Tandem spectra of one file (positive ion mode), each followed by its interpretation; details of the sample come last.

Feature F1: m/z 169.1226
(107.0861 999)(C8H11+ (C2H6O2 lost)) (123.1173 412)(C9H15+ (CH2O2 lost)) (151.1121 314)(C10H15O+ (H2O lost)) (109.1018 265)(C8H13+ (C2H4O2 lost)) (81.0706 226)(C6H9+ (C4H8O2 lost)) (95.0862 221)(C7H11+ (C3H6O2 lost)) (93.0706 220)(C7H9+ (C3H8O2 lost)) (132.9514 167) (150.9623 145) (133.1016 137)(C10H13+ (2 H2O lost)) (123.9647 114) (132.9589 113) (109.0654 109)(C7H9O+ (C3H8O lost)) (127.0393 108) (123.0810 106)(C8H11O+ (C2H6O lost)) (169.1226 101)(C10H17O2+ (precursor)) (114.9409 84) (85.0291 82)(C4H5O2+ (C6H12 lost)) (57.0709 75)(C4H9+) (67.0552 66)(C5H7+) (111.0446 57)(C6H7O2+ (C4H10 lost)) (95.0499 57)(C6H7O+ (C4H10O lost))
Identity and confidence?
Ion C10H17O2+, likely [M+H]+ of C10H16O2; structure open. Observed at 1.0 min.

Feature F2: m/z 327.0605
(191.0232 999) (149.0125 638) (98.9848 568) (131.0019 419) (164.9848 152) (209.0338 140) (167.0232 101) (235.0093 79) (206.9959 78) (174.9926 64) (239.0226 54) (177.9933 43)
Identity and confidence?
Unassigned. Observed at 1.1 min.

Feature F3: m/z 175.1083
(72.0816 999)(C4H10N+) (70.0660 162)(C4H8N+) (116.0711 157)(C5H10NO2+ (C2H5NO lost)) (60.0566 147) (158.0928 73) (74.0244 63)(C2H4NO2+) (130.0977 51) (55.0552 46)(C4H7+)
Best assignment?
Ion C7H15N2O3+, likely [M+H]+ of C7H14N2O3; structure open. Class: Carboxylic acids and derivatives. Observed at 0.8 min.
Possible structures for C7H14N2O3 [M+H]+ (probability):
val-gly, CC(C)C(N)C(=O)NCC(=O)O (0.27)
Gly-Val, CC(C)C(NC(=O)CN)C(=O)O (0.14)
other (0.59)

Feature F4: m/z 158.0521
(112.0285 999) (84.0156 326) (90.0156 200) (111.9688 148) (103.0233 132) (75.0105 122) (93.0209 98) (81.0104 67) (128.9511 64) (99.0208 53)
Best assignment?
Unknown. Observed at 0.9 min.

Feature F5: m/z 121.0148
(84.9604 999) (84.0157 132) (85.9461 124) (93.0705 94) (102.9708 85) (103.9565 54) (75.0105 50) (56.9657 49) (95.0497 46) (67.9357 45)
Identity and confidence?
Not annotated. Observed at 0.6 min.

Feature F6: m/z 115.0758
(69.0707 999)(C5H9+ (CH2O2 lost)) (97.0654 242)(C6H9O+ (H2O lost)) (55.0552 207)(C4H7+ (C2H4O2 lost)) (73.0656 178)(C4H9O+ (C2H2O lost)) (115.0759 126)(C6H11O2+ (precursor)) (70.0660 91) (59.0501 74)(C3H7O+ (C3H4O lost)) (97.0291 43)
Identity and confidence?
Ion C6H11O2+, likely [M+H]+ of C6H10O2; structure open. Class: Lactones. Observed at 1.2 min.

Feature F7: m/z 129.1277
(69.0707 999)(C5H9+ (C3H8O lost)) (83.0863 786)(C6H11+ (C2H6O lost)) (55.0552 533)(C4H7+ (C4H10O lost)) (111.0810 276) (83.0499 220) (71.0500 202)(C4H7O+ (C4H10 lost)) (84.0451 189) (59.0501 124)(C3H7O+ (C5H10 lost)) (111.0447 120) (84.0816 79) (101.0603 72) (55.0188 69) (93.0706 69) (73.0655 63)(C4H9O+ (C4H8 lost)) (57.0709 62)(C4H9+ (C4H8O lost)) (67.0551 52)(C5H7+ (C3H10O lost)) (70.9427 49) (111.1176 44)(C8H15+ (H2O lost)) (57.0345 42)(C3H5O+ (C5H12 lost))
Annotation?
Ion C8H17O+, likely [M+H]+ of C8H16O; structure open. Observed at 0.7 min.
Possible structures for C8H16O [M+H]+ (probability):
1-Octen-3-ol, C=CC(O)CCCCC (0.11)
3,4-dimethylhexanal, CCC(C)C(C)CC=O (0.03)
other (0.86)

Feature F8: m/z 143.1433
(97.1018 999)(C7H13+ (C2H6O lost)) (69.0708 911)(C5H9+ (C4H10O lost)) (83.0863 843)(C6H11+ (C3H8O lost)) (55.0552 802)(C4H7+ (C5H12O lost)) (97.0655 442) (125.0965 380) (80.9404 290) (125.0714 235) (125.0602 215) (107.0860 191) (71.0500 178)(C4H7O+ (C5H12 lost)) (84.9604 163) (83.0500 157) (79.0550 155) (81.0707 154)(C6H9+ (C3H10O lost)) (98.9508 153) (69.0344 142) (85.0655 141)(C5H9O+ (C4H10 lost)) (59.0501 135)(C3H7O+ (C6H12 lost)) (116.9725 134) (54.0348 131) (57.0708 127)(C4H9+ (C5H10O lost))
Which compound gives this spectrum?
Ion C9H19O+, likely [M+H]+ of C9H18O; structure open. Observed at 0.6 min.

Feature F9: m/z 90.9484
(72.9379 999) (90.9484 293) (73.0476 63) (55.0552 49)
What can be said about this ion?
Unassigned. Observed at 0.7 min.

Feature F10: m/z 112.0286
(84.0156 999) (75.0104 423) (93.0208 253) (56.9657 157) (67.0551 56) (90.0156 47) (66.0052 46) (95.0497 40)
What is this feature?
Not annotated. Observed at 1.1 min.

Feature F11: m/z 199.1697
(69.0707 999)(C5H9+) (111.1173 626)(C8H15+ (C4H8O2 lost)) (83.0862 265)(C6H11+) (140.0471 264) (97.1017 167)(C7H13+) (57.0709 131)(C4H9+) (55.0552 117)(C4H7+) (140.9609 114) (107.0860 106)(C8H11+ (C4H12O2 lost)) (111.0811 103)(C7H11O+ (C5H12O lost)) (93.0705 84)(C7H9+) (95.0498 83)(C6H7O+) (121.1017 82)(C9H13+ (C3H10O2 lost)) (95.0861 81)(C7H11+) (183.9123 81) (81.0708 78)(C6H9+) (163.1485 74)(C12H19+ (2 H2O lost)) (123.0443 64) (170.9785 62) (123.9585 58) (71.0863 56)(C5H11+) (71.0501 54)(C4H7O+)
Which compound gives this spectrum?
Ion C12H23O2+, likely [M+H]+ of C12H22O2; structure open. Observed at 1.2 min.

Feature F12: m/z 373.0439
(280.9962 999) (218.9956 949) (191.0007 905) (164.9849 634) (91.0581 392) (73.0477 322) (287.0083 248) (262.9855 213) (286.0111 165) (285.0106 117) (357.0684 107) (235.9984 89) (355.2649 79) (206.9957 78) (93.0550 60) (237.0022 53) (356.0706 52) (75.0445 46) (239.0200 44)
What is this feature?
Unassigned. Observed at 0.8 min.

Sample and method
Source: Mus musculus
Mass spectrometer: Q-Exactive
Study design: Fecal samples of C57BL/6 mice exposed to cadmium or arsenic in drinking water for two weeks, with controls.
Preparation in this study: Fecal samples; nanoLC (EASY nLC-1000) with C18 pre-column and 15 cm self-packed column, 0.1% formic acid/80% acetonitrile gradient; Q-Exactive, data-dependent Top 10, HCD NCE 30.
Sample: material: feces; method: nanoLC Q-Exactive positive DDA; time: 2 weeks exposure; strain: C57BL/6; medium: drinking water
Data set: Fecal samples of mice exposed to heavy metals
